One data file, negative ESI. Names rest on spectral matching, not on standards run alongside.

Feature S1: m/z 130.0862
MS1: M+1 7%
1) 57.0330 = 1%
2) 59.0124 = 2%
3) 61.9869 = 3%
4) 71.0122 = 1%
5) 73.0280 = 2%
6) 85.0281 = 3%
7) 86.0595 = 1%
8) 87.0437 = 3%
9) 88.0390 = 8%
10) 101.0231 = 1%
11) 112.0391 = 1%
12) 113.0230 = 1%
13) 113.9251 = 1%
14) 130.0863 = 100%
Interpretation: Fragments: 88.0390 C3H6NO2-, 87.0437 C4H7O2-, 85.0281 C4H5O2-. Ion formula C6H12NO2-; adduct and structure open. Retention 12.1 min. CE 30.

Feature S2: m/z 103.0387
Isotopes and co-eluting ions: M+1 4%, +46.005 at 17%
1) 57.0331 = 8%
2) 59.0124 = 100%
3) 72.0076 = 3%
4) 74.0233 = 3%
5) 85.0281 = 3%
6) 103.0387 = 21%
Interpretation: Main product ions: 59.0124 C2H3O2-, 57.0331 C3H5O-. Ion formula C4H7O3-; adduct and structure open. Retention 12.2 min. CE 30.

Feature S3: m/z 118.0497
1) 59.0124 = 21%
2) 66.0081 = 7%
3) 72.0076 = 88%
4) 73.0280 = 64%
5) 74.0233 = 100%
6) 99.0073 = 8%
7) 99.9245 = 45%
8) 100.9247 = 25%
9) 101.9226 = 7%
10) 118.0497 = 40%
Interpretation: C4H8NO3-; most likely C4H9NO3 as [M-H]-. No structure assigned. Retention 12.2 min. CE 30.
Candidates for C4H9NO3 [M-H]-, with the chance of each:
  threonine, CC(O)C(N)C(=O)O: 0.23
  O-methylserine, COCC(N)C(=O)O: 0.15
  1-nitrosobutane-2,3-diol, CC(O)C(O)CN=O: 0.03
  not listed: 0.59

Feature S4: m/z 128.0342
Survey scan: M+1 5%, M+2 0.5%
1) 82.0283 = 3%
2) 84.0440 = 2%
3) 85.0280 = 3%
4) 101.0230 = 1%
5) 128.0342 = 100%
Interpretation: Fragments: 85.0280 C4H5O2-, 84.0440 C4H6NO-, 82.0283 C4H4NO-. Ion formula C5H6NO3-; adduct and structure open. Retention 12.0 min. CE 30.

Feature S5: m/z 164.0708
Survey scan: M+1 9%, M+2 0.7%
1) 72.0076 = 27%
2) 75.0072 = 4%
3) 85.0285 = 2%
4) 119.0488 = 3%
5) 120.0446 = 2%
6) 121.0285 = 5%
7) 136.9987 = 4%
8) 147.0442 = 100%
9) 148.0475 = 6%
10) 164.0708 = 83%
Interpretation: Losses: H3N (ammonia) to 147.0442, C7H8 (toluene) to 72.0076. [M-H]-, C9H11NO2, c1cccc(CC(N)C(=O)O)c1, Phenylalanine [level 2]. (Carboxylic acids and derivatives). Retention 12.2 min. CE 30.

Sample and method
Organism: Mus musculus
Mass spectrometer: Thermo Q Exactive Orbitrap
Study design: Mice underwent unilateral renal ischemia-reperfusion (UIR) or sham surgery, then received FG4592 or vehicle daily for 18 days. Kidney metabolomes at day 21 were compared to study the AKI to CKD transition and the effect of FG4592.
This injection: material: kidney; treatment: sham surgery; time: day 21 after surgery; strain: C57BL/6; method: negative mode
Title: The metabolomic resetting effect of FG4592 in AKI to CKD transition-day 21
